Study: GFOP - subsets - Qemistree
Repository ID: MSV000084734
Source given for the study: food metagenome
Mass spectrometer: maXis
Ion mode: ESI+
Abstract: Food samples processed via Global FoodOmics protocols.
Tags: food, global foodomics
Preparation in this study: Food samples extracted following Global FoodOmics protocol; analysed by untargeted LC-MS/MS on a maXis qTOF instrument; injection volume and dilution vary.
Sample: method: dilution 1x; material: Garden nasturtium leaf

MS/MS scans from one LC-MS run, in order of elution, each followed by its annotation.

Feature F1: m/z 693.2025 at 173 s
501.1361 (5), 484.1316 (4), 483.1280 (15, C25H23O10+), 447.1139 (6, C18H23O13+), 327.0865 (8, C18H15O6+), 310.0777 (8), 309.0758 (48, C18H13O5+), 291.0657 (7, C18H11O4+), 282.0846 (12), 281.0807 (55, C17H13O4+), 273.0613 (15, C11H13O8+), 263.0699 (8, C17H11O3+), 253.0861 (6, C16H13O3+), 229.0867 (17, C14H13O3+), 176.0645 (5), 175.0599 (53, C7H11O5+), 163.0394 (12, C9H7O3+), 158.0531 (8), 157.0495 (100, C7H9O4+), 147.0452 (12, C9H7O2+), 140.0423 (8), 139.0390 (61, C7H7O3+), 130.0588 (3), 129.0544 (37, C6H9O3+), 121.0287 (7, C7H5O2+), 112.0479 (3), 111.0445 (35, C6H7O2+)
Result: Likely formula C32H36O17 ([M+H]+, ion C32H37O17+).

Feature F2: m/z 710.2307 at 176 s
697.1739 (49), 679.1649 (9), 669.1796 (30), 653.1811 (8), 625.1466 (9), 616.1421 (7), 541.1345 (29), 501.1386 (12, C25H25O11+), 483.1273 (20, C25H23O10+), 453.1114 (9), 447.1096 (12), 405.0750 (8), 384.0898 (8), 377.0844 (20), 375.0859 (16, C22H15O6+), 366.0791 (8), 361.0891 (22), 359.0703 (6), 310.0806 (11), 309.0771 (48, C18H13O5+), 291.0657 (9, C18H11O4+), 282.0854 (11), 281.0807 (38, C17H13O4+), 273.0624 (23, C14H11NO5+•), 253.0864 (7, C16H13O3+), 229.0867 (37, C14H13O3+), 228.0786 (12, C14H12O3+•), 175.0594 (100, C7H11O5+), 163.0383 (8, C9H7O3+), 158.0523 (9), 157.0494 (98, C7H9O4+), 147.0416 (9), 139.0389 (49, C7H7O3+), 129.0546 (30, C6H9O3+), 121.0290 (8, C7H5O2+), 111.0441 (28, C6H7O2+)
Result: Ion formula C32H40NO17+; adduct and structure open.

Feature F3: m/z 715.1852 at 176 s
715.1860 (100, C32H36NaO17+ (precursor)), 713.1738 (2), 712.6813 (2), 712.1685 (2), 699.1857 (1), 698.1811 (6, C32H35NaO16+•), 697.1730 (17, C32H34NaO16+), 680.1729 (1), 679.1598 (2), 670.1817 (3), 669.1791 (8, C31H34NaO15+), 653.1874 (2, C31H34NaO14+), 651.1692 (2, C31H32NaO14+), 543.1407 (1), 542.1354 (2), 541.1337 (10), 524.1287 (1), 523.1201 (3, C25H24NaO11+), 444.0980 (1), 423.0850 (1), 378.0901 (2), 377.0855 (6), 375.0824 (1), 367.0842 (1, C11H20NaO12+), 362.0945 (1), 361.0905 (8, C16H18NaO8+), 357.0768 (1, C22H13O5+), 309.0741 (1, C16H14NaO5+), 229.0844 (2, C12H14NaO3+), 228.0790 (2, C14H12O3+•), 215.0523 (1, C7H12NaO6+), 197.0431 (1, C7H10NaO5+), 175.0615 (1), 157.0492 (2, C7H9O4+), 147.0433 (2, C9H7O2+), 139.0389 (2, C7H7O3+)
Result: Likely formula C32H36O17 ([M+Na]+, ion C32H36NaO17+).

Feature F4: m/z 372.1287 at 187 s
303.0461 (11), 255.0167 (4), 237.0042 (4), 181.0500 (3), 164.0449 (12), 163.0385 (100, C9H7O3+), 145.0293 (16, C9H5O2+), 135.0449 (13, C8H7O2+), 98.9763 (3)
Result: Likely formula C16H18O9 ([M+NH4]+, ion C16H22NO9+). Class: Cinnamic acids and derivatives.

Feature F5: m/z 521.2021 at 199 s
164.0790 (3), 163.0759 (25, C10H11O2+), 161.0598 (22, C10H9O2+), 137.0596 (4, C8H9O2+), 133.0649 (7, C9H9O+), 132.0526 (11), 131.0492 (100, C9H7O+), 103.0548 (12, C8H7+)
Result: Ion formula C26H33O11+; adduct and structure open.

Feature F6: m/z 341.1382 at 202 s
341.1411 (7, C20H21O5+ (precursor)), 323.1270 (9, C20H19O4+), 308.1029 (8), 296.1051 (16, C18H16O4+•), 293.0828 (9), 292.1075 (16), 291.1012 (36, C19H15O3+), 280.1095 (6), 279.1012 (16, C18H15O3+), 277.0837 (14), 276.0772 (13, C18H12O3+•), 265.0864 (8, C17H13O3+), 263.1070 (25, C18H15O2+), 263.0745 (7), 260.0815 (6), 259.0760 (8, C18H11O2+), 251.1052 (13), 249.0874 (8), 248.0828 (22, C17H12O2+•), 247.0756 (10, C17H11O2+), 232.0850 (7), 231.0793 (18), 220.0848 (8), 219.0805 (12, C16H11O+), 217.0869 (15, C13H13O3+), 203.0852 (10, C16H11+), 189.0903 (16, C12H13O2+), 187.0757 (36, C12H11O2+), 175.0727 (9), 174.0680 (14, C11H10O2+•), 172.0522 (7), 157.0649 (7, C11H9O+), 147.0441 (17, C9H7O2+), 138.0631 (9), 137.0595 (100, C8H9O2+), 129.0703 (10, C10H9+)
Result: Ion formula C20H21O5+; adduct and structure open.

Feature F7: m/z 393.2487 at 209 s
391.1942 (7), 231.1958 (8, C13H27O3+), 213.1855 (6, C13H25O2+), 196.1781 (5), 195.1752 (43, C13H23O+), 183.1759 (4), 178.1683 (13), 177.1642 (100, C13H21+), 165.1632 (5, C12H21+), 149.1344 (6), 147.0421 (4), 139.1108 (6), 137.1334 (12, C10H17+), 135.1165 (13, C10H15+), 123.1154 (6), 121.1017 (30, C9H13+), 111.0801 (4), 109.1012 (9, C8H13+), 107.0853 (14, C8H11+), 97.1028 (3), 95.0858 (12, C7H11+), 93.0731 (3)
Result: Likely formula C19H36O8 ([M+H]+, ion C19H37O8+).

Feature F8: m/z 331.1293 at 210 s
331.1259 (3, C17H19N2O5+ (precursor)), 285.1248 (4, C16H17N2O3+), 267.1125 (4), 257.1293 (4), 167.0898 (8), 166.0858 (19, C9H12NO2+), 152.0705 (15, C8H10NO2+), 150.0644 (5), 149.0840 (10, C9H11NO+•), 149.0600 (16, C9H9O2+), 148.0767 (21, C9H10NO+), 139.0947 (11), 138.0914 (100, C8H12NO+), 136.0743 (4), 124.0766 (40, C7H10NO+), 123.0677 (5), 121.0896 (16, C8H11N+•), 120.0803 (26, C8H10N+), 110.0960 (22, C7H12N+), 108.0803 (5, C7H10N+), 105.0346 (4), 96.0814 (6, C6H10N+), 94.0651 (4), 93.0694 (4, C7H9+)
Result: Ion formula C17H19N2O5+; adduct and structure open.
